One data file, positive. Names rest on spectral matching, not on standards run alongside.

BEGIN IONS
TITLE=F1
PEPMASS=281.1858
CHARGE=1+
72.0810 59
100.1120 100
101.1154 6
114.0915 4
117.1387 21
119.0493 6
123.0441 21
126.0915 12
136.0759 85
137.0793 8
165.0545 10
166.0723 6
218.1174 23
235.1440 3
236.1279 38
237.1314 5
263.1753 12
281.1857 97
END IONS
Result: Ion C15H25N2O3+, likely [M+H]+ of C15H24N2O3; structure open. Confidence 0.77. RT = 38 s.
Peaks:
72.0810 C4H10N+
100.1120 C6H14N+
117.1387 C6H17N2+
119.0493 C8H7O+
123.0441 C7H7O2+
126.0915 C7H12NO+
136.0759 C8H10NO+
165.0545 C9H9O3+
218.1174 C13H16NO2+ (C2H9NO lost)
236.1279 C13H18NO3+ (C2H7N lost)
263.1753 C15H23N2O2+ (H2O lost)
281.1857 precursor

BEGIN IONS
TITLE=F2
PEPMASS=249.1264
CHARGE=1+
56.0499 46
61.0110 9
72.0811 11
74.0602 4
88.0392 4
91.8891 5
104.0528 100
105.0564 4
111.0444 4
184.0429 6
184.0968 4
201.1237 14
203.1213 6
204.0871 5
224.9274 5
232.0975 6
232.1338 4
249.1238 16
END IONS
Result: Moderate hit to met-val, CSCCC(N)C(=O)NC(C(=O)O)C(C)C; C10H20N2O3S as [M+H]+. The formula is firmer than the structure. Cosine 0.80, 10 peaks. RT = 38 s.
Peaks:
56.0499 C3H6N+
61.0110 C2H5S+
72.0811 C4H10N+
74.0602 C3H8NO+
104.0528 C4H10NS+
184.0968 C9H14NO3+ (CH7NS lost)
201.1237 C9H17N2O3+ (CH4S lost)
203.1213 C9H19N2OS+ (CH2O2 lost)

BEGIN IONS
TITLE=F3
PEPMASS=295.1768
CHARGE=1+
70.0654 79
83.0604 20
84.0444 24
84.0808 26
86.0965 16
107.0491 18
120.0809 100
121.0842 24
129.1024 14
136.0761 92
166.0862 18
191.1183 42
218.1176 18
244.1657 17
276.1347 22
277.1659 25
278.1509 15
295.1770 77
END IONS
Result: Level 4: C14H22N4O3 | [M+H]+. RT = 54 s.
Peaks:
70.0654 C4H8N+
83.0604 C4H7N2+
84.0444 C4H6NO+
84.0808 C5H10N+
86.0965 C5H12N+
107.0491 C7H7O+
120.0809 C8H10N+
129.1024 C6H13N2O+
136.0761 C8H10NO+
166.0862 C9H12NO2+
191.1183 C11H15N2O+
218.1176 C13H16NO2+ (CH7N3O lost)
277.1659 C14H21N4O2+ (H2O lost)
278.1509 C14H20N3O3+ (NH3 lost)
295.1770 precursor

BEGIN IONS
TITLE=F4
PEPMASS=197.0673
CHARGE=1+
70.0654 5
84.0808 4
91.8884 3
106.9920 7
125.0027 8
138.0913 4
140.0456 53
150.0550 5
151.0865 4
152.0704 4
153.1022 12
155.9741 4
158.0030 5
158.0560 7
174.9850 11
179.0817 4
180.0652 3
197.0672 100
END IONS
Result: Ion C7H9N4O3+, likely [M+H]+ of C7H8N4O3; structure open. Likely class: Imidazopyrimidines. Confidence 0.91. RT = 53 s.
Peaks:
70.0654 C4H8N+
140.0456 C5H6N3O2+ (C2H3NO lost)
158.0560 C5H8N3O3+ (C2HN lost)
197.0672 precursor
Possible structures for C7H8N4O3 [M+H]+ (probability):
1,7-dimethyluric acid, Cn1c(=O)[nH]c2[nH]c(=O)n(C)c2c1=O, p=36%
1,3-dimethyluric acid, Cn1c(=O)c2[nH]c(=O)[nH]c2n(C)c1=O, p=5%
1,9-dimethyluric acid, Cn1c(=O)[nH]c2c([nH]c(=O)n2C)c1=O, p=4%
not listed, p=55%

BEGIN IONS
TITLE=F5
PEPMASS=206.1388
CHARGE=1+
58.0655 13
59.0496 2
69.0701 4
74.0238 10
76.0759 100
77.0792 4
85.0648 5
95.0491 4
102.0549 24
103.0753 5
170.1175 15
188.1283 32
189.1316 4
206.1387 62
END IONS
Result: Dexpanthenol, C9H19NO4, [M+H]+, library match (level 2). SMILES CC(C)(CO)C(O)C(=O)NCCCO. RT = 35 s.
Peaks:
58.0655 C3H8N+
59.0496 C3H7O+
69.0701 C5H9+
74.0238 C2H4NO2+
76.0759 C3H10NO+
85.0648 C5H9O+
95.0491 C6H7O+
102.0549 C4H8NO2+ (*C(=O)NCCCO)
103.0753 C5H11O2+ (*C(O)C(C)(C)CO)
170.1175 C9H16NO2+ (2 H2O lost)
188.1283 C9H18NO3+ (H2O lost)
206.1387 precursor

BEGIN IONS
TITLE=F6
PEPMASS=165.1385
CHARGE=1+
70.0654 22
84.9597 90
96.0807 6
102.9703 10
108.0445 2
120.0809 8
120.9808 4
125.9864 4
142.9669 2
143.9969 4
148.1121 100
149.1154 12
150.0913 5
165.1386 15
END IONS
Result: Ion formula C10H17N2+; adduct and structure open. Confidence 0.99. RT = 67 s.
Peaks:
70.0654 C4H8N+ (C6H9N lost)
96.0807 C6H10N+ (C4H7N lost)
120.0809 C8H10N+ (C2H7N lost)
148.1121 C10H14N+ (NH3 lost)
165.1386 precursor
Possible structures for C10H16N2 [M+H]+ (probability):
2-(1-methylpyrrol-2-yl)piperidine, Cn1cccc1C1CCCCN1, p=14%
not listed, p=86%

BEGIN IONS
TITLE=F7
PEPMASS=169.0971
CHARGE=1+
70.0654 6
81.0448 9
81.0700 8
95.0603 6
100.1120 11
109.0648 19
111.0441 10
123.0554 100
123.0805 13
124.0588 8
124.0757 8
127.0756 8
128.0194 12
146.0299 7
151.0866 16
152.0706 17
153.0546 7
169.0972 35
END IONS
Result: Ion C8H13N2O2+, likely [M+H]+ of C8H12N2O2; structure open. Confidence 0.93. RT = 35 s.
Peaks:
70.0654 C4H8N+ (C4H5NO2 lost)
81.0448 C4H5N2+ (C4H8O2 lost)
81.0700 C6H9+ (C2H4N2O2 lost)
95.0603 C5H7N2+ (C3H6O2 lost)
109.0648 C7H9O+ (CH4N2O lost)
111.0441 C6H7O2+ (C2H6N2 lost)
123.0554 C6H7N2O+ (C2H6O lost)
124.0757 C7H10NO+ (CH3NO lost)
127.0756 C7H11O2+ (CH2N2 lost)
151.0866 C8H11N2O+ (H2O lost)
152.0706 C8H10NO2+ (NH3 lost)
169.0972 precursor
Possible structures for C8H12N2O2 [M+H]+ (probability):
ethyl 3-(1H-imidazol-4-yl)propanoate, CCOC(=O)CCc1c[nH]cn1, p=33%
not listed, p=67%

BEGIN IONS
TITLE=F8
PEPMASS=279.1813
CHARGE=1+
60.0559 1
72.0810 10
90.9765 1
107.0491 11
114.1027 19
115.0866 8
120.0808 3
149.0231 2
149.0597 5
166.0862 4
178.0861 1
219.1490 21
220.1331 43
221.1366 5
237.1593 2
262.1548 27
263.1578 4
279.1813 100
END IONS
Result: Ion C14H23N4O2+, likely [M+H]+ of C14H22N4O2; structure open. Confidence 0.96. RT = 68 s.
Peaks:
72.0810 C4H10N+
107.0491 C7H7O+
114.1027 C5H12N3+
115.0866 C5H11N2O+
120.0808 C8H10N+
149.0597 C9H9O2+
166.0862 C9H12NO2+
219.1490 C13H19N2O+ (CH4N2O lost)
220.1331 C13H18NO2+ (CH5N3 lost)
237.1593 C13H21N2O2+ (CH2N2 lost)
262.1548 C14H20N3O2+ (NH3 lost)
279.1813 precursor
Possible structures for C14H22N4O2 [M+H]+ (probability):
N=C(N)NCCCCNC(=O)CCc1ccc(O)cc1 (in silico), p=22%
not listed, p=78%

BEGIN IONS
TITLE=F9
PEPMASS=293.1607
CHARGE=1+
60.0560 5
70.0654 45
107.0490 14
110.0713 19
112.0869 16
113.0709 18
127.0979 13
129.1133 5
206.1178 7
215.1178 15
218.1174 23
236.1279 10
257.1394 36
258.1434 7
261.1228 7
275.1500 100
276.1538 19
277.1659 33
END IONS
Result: Tentative composition C14H21N4O3+. Confidence 0.53. RT = 43 s.
Peaks:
70.0654 C4H8N+
107.0490 C7H7O+
110.0713 C5H8N3+
112.0869 C5H10N3+
113.0709 C5H9N2O+
127.0979 C5H11N4+
129.1133 C5H13N4+
206.1178 C12H16NO2+ (C2H5N3O lost)
215.1178 C13H15N2O+ (CH6N2O2 lost)
218.1174 C13H16NO2+ (CH5N3O lost)
236.1279 C13H18NO3+ (CH3N3 lost)
257.1394 C14H17N4O+ (2 H2O lost)
275.1500 C14H19N4O2+ (H2O lost)
Possible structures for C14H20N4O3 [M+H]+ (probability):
N=C(N)NCCCCNC(=O)C(=O)Cc1ccc(O)cc1 (in silico), p=9%
NC(N)=NCCCC(N)C(=O)OC(=O)Cc1ccccc1, p=4%
not listed, p=87%

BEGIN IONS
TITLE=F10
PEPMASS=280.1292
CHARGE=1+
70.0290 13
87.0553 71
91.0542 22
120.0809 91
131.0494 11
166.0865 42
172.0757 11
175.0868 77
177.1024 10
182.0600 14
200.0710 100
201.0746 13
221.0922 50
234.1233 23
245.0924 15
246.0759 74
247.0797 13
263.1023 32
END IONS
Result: Putatively asparaginyl-phenylalanine (C13H17N3O4, [M+H]+): NC(=O)CC(N)C(=O)NC(Cc1ccccc1)C(=O)O A positional isomer or stereoisomer could give the same spectrum. Belongs to Carboxylic acids and derivatives. RT = 51 s.
Peaks:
70.0290 C3H4NO+
87.0553 C3H7N2O+
91.0542 C7H7+ benzyl/tropylium
120.0809 C8H10N+ phenylalanine immonium
131.0494 C9H7O+
166.0865 C9H12NO2+ (*NC(Cc1ccccc1)C(=O)O)
172.0757 C11H10NO+
175.0868 C10H11N2O+
177.1024 C10H13N2O+
182.0600 C12H8NO+ (CH10N2O3 lost)
200.0710 C12H10NO2+ (CH8N2O2 lost)
221.0922 C11H13N2O3+ (*C(N)C(=O)NC(Cc1ccccc1)C(=O)O)
234.1233 C12H16N3O2+ (CH2O2 lost)
245.0924 C13H13N2O3+ (H2O + NH3 lost)
263.1023 C13H15N2O4+ (NH3 lost)

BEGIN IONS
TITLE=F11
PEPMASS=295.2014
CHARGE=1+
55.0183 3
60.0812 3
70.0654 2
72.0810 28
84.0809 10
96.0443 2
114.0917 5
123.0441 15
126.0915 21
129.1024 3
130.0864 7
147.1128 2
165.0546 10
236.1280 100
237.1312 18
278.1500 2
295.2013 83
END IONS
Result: Ion formula C16H27N2O3+; adduct and structure open. Confidence 0.99. RT = 39 s.
Peaks:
72.0810 C4H10N+
84.0809 C5H10N+
114.0917 C6H12NO+
123.0441 C7H7O2+
126.0915 C7H12NO+
130.0864 C6H12NO2+
165.0546 C9H9O3+
236.1280 C13H18NO3+ (C3H9N lost)
295.2013 precursor

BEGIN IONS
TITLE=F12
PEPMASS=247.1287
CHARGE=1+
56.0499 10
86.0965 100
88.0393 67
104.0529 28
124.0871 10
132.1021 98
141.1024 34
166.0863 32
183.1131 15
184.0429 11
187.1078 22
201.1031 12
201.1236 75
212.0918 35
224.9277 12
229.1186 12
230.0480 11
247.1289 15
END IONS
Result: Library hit: aspartylleucine; C10H18N2O5; [M+H]+; CC(C)CC(NC(=O)C(N)CC(=O)O)C(=O)O. Regioisomers cannot be ruled out by MS2. RT = 40 s.
Peaks:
56.0499 C3H6N+
86.0965 C5H12N+
88.0393 C3H6NO2+
132.1021 C6H14NO2+
141.1024 C7H13N2O+
166.0863 C9H12NO2+ (CH7NO3 lost)
183.1131 C9H15N2O2+ (CH2O2 + H2O lost)
187.1078 C8H15N2O3+ (C2H4O2 lost)
201.1236 C9H17N2O3+ (CH2O2 lost)
212.0918 C10H14NO4+ (H2O + NH3 lost)
229.1186 C10H17N2O4+ (H2O lost)
247.1289 precursor

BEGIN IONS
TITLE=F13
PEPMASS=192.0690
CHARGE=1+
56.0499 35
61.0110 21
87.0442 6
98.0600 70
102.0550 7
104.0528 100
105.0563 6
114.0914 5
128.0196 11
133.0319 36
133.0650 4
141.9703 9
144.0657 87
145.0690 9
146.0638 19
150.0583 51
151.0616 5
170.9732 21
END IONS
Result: Neutral formula C7H13NO3S ([M+H]+); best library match N-acetyl-dl-methionine, SMILES C(CCSC)(NC(C)=O)C(=O)O. Ambiguous: CCCC(=O)NC(CS)C(=O)O fits too. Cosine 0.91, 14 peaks. RT = 67 s.
Peaks:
56.0499 C3H6N+
61.0110 C2H5S+
98.0600 C5H8NO+ (C2H6O2S lost)
102.0550 C4H8NO2+ (C3H6OS lost)
104.0528 C4H10NS+ (C3H4O3 lost)
133.0319 C5H9O2S+ (C2H5NO lost)
144.0657 C6H10NO3+ (CH4S lost)
146.0638 C6H12NOS+ (CH2O2 lost)
150.0583 C5H12NO2S+ (C2H2O lost)

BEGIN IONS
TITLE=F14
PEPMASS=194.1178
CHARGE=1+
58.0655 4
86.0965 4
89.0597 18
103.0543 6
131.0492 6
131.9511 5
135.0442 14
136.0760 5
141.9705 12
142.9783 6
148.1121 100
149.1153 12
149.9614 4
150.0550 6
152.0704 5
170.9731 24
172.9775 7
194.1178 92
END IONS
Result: Ion C11H16NO2+, likely [M+H]+ of C11H15NO2; structure open. Likely class: Carboxylic acids and derivatives. Confidence 0.96. RT = 43 s.
Peaks:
58.0655 C3H8N+
86.0965 C5H12N+
103.0543 C8H7+ (C3H9NO2 lost)
131.0492 C9H7O+ (C2H9NO lost)
135.0442 C8H7O2+ (C3H9N lost)
136.0760 C8H10NO+ (C3H6O lost)
148.1121 C10H14N+ (CH2O2 lost)
150.0550 C8H8NO2+ (C3H8 lost)
152.0704 C8H10NO2+ (C3H6 lost)
194.1178 precursor
Possible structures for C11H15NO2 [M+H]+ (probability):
N,N-Dimethyl-phenylalanine, CN(C)C(Cc1ccccc1)C(=O)O, p=27%
not listed, p=73%

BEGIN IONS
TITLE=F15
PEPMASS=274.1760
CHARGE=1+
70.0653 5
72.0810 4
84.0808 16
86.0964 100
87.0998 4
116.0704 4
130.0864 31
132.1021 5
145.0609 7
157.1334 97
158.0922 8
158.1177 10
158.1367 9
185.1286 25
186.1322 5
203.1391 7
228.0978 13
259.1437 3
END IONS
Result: Ion C12H24N3O4+, likely [M+H]+ of C12H23N3O4; structure open. Likely class: Polypeptides. Confidence 0.94. RT = 36 s.
Peaks:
70.0653 C4H8N+
72.0810 C4H10N+
84.0808 C5H10N+
86.0964 C5H12N+
130.0864 C6H12NO2+
132.1021 C6H14NO2+
145.0609 C5H9N2O3+
157.1334 C8H17N2O+
158.0922 C6H12N3O2+
158.1177 C8H16NO2+
185.1286 C9H17N2O2+ (C3H7NO2 lost)
203.1391 C9H19N2O3+ (C3H5NO lost)
Possible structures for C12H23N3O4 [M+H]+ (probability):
Ile-Ala-Ala, CCC(C)C(N)C(=O)NC(C)C(=O)NC(C)C(=O)O, p=15%
Leu-Ala-Ala, CC(C)CC(N)C(=O)NC(C)C(=O)NC(C)C(=O)O, p=11%
not listed, p=74%

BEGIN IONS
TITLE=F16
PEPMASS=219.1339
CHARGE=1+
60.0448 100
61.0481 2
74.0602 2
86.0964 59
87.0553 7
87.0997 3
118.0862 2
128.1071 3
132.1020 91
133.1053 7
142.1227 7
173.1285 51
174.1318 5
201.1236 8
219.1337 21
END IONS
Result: Serylleucine, C9H18N2O4, [M+H]+, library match (level 2). SMILES CC(C)CC(NC(=O)C(N)CO)C(=O)O No standard was run, so an isomer is possible. Belongs to Organic acids and derivatives > Carboxylic acids and derivatives. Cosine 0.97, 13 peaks. RT = 33 s.
Peaks:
60.0448 C2H6NO+
86.0964 C5H12N+
87.0553 C3H7N2O+
128.1071 C7H14NO+ (C2H5NO3 lost)
132.1020 C6H14NO2+ (C3H5NO2 lost)
173.1285 C8H17N2O2+ (CH2O2 lost)
201.1236 C9H17N2O3+ (H2O lost)
219.1337 precursor

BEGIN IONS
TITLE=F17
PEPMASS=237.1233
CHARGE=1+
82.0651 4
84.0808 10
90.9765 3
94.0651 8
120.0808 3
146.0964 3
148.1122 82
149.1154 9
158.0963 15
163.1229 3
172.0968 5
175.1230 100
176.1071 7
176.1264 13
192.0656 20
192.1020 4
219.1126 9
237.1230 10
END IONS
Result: Ion formula C12H17N2O3+; adduct and structure open. Confidence 1.00. RT = 47 s.
Peaks:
84.0808 C5H10N+
94.0651 C6H8N+
148.1122 C10H14N+ (C2H3NO3 lost)
158.0963 C11H12N+ (CH5NO3 lost)
172.0968 C8H14NO3+ (C4H3N lost)
175.1230 C11H15N2+ (CH2O3 lost)
176.1071 C11H14NO+ (CH3NO2 lost)
192.0656 C10H10NO3+ (C2H7N lost)
192.1020 C11H14NO2+ (CH3NO lost)
219.1126 C12H15N2O2+ (H2O lost)
237.1230 precursor
Possible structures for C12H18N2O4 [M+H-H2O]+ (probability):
pyrraline, NC(CCCCn1c(C=O)ccc1CO)C(=O)O, p=25%
not listed, p=75%

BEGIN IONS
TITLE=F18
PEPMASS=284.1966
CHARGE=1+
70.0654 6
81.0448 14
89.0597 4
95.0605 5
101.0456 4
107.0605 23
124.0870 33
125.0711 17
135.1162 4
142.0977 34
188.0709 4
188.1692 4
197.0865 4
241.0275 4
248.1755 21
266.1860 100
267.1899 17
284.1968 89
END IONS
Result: Ion C14H26N3O3+, likely [M+H]+ of C14H25N3O3; structure open. Confidence 0.97. RT = 45 s.
Peaks:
70.0654 C4H8N+
81.0448 C4H5N2+
95.0605 C5H7N2+
107.0605 C6H7N2+
124.0870 C6H10N3+
125.0711 C6H9N2O+
142.0977 C6H12N3O+
248.1755 C14H22N3O+ (2 H2O lost)
266.1860 C14H24N3O2+ (H2O lost)
284.1968 precursor
Possible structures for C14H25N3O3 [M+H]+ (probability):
CCCCCC(O)CC(=O)NC(CO)Cc1cnc[nH]1 (in silico), p=7%
CCC(O)CCCCC(=O)NC(CO)Cc1cnc[nH]1 (in silico), p=3%
O=C(CCCCCCCO)NC(CO)Cc1cnc[nH]1 (in silico), p=3%
not listed, p=87%

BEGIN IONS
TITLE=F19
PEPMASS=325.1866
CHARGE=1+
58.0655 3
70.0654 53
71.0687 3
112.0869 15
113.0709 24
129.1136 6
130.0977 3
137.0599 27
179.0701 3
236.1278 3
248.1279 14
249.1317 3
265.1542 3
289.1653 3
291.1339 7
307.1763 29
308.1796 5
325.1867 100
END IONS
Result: Ion formula C15H25N4O4+; adduct and structure open. Likely class: Phenols. Confidence 0.98. RT = 65 s.
Peaks:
58.0655 C3H8N+
70.0654 C4H8N+
112.0869 C5H10N3+
113.0709 C5H9N2O+
129.1136 C5H13N4+
130.0977 C5H12N3O+
137.0599 C8H9O2+
179.0701 C10H11O3+
236.1278 C13H18NO3+ (C2H7N3O lost)
248.1279 C14H18NO3+ (CH7N3O lost)
265.1542 C14H21N2O3+ (CH4N2O lost)
289.1653 C15H21N4O2+ (2 H2O lost)
307.1763 C15H23N4O3+ (H2O lost)
325.1867 precursor
Possible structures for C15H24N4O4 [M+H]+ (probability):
COc1cc(CCC(=O)NCCC(O)CNC(=N)N)ccc1O (in silico), p=13%
not listed, p=87%

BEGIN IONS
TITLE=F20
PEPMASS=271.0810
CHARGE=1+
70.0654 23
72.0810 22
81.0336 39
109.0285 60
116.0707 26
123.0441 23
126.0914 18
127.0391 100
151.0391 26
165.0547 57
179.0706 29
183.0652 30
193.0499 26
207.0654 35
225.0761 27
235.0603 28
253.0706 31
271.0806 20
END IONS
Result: C12H15O7+ fits the precursor and fragments; [M+H]+ of C12H14O7. Structure not assigned. RT = 37 s.
Peaks:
81.0336 C5H5O+
109.0285 C6H5O2+
123.0441 C7H7O2+
127.0391 C6H7O3+
151.0391 C8H7O3+
165.0547 C9H9O3+
179.0706 C10H11O3+ (C2H4O4 lost)
183.0652 C9H11O4+ (C3H4O3 lost)
193.0499 C10H9O4+ (C2H6O3 lost)
207.0654 C11H11O4+ (CH2O2 + H2O lost)
225.0761 C11H13O5+ (CH2O2 lost)
235.0603 C12H11O5+ (2 H2O lost)
253.0706 C12H13O6+ (H2O lost)
271.0806 precursor

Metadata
Sample origin: Homo sapiens
Mass spectrometer: Q Exactive
Clinical group: schizophrenia
Material: stool
Method: positive mode, Q Exactive
Study: Schizophrenia and aging study
